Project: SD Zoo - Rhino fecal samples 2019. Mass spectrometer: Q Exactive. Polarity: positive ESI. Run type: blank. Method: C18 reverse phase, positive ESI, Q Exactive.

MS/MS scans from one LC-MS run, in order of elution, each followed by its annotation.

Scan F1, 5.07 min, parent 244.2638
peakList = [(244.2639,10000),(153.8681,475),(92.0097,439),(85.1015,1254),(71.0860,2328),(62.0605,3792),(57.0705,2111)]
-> Ion C15H34NO+, likely [M+H]+ of C15H33NO; structure open.
Ranked candidates for C15H33NO [M+H]+: 2-(tridecan-2-ylamino)ethanol, CCCCCCCCCCCC(C)NCCO 0.16; none of these 0.84
Fragment ions: 57.0705: C4H9+; 62.0605: C2H8NO+; 71.0860: C5H11+; 85.1015: C6H13+; 244.2639: C15H34NO+ precursor

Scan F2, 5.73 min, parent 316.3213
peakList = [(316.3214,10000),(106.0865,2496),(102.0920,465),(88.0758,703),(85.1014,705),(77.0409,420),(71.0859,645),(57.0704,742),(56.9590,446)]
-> Ion formula C19H42NO2+; adduct and structure open.
Fragment ions: 57.0704: C4H9+; 71.0859: C5H11+; 85.1014: C6H13+; 316.3214: C19H42NO2+ precursor

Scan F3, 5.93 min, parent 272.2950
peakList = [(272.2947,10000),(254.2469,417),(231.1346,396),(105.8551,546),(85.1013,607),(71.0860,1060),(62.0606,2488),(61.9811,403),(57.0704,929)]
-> Ion C17H38NO+, likely [M+H]+ of C17H37NO; structure open.
Ranked candidates for C17H37NO [M+H]+: CCCCCCCCCCCCCC(C)NCCO (in silico) 0.12; 2-pentadecoxyethanamine, CCCCCCCCCCCCCCCOCCN 0.10; none of these 0.78
Fragment ions: 57.0704: C4H9+; 62.0606: C2H8NO+; 71.0860: C5H11+; 85.1013: C6H13+; 272.2947: C17H38NO+ precursor

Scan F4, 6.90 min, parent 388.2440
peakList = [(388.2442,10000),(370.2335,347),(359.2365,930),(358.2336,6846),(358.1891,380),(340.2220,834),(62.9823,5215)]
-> Not annotated.

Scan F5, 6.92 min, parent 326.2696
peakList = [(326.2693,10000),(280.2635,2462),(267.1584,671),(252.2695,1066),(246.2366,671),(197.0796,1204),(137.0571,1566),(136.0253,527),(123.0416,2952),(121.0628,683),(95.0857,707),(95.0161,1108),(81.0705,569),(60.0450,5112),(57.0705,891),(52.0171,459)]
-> Ion formula C19H36NO3+; adduct and structure open.
Fragment ions: 57.0705: C4H9+; 60.0450: C2H6NO+; 81.0705: C6H9+; 95.0857: C7H11+; 252.2695: C17H34N+ (loss of C2H2O3); 280.2635: C18H34NO+ (loss of CH2O2); 326.2693: C19H36NO3+ precursor
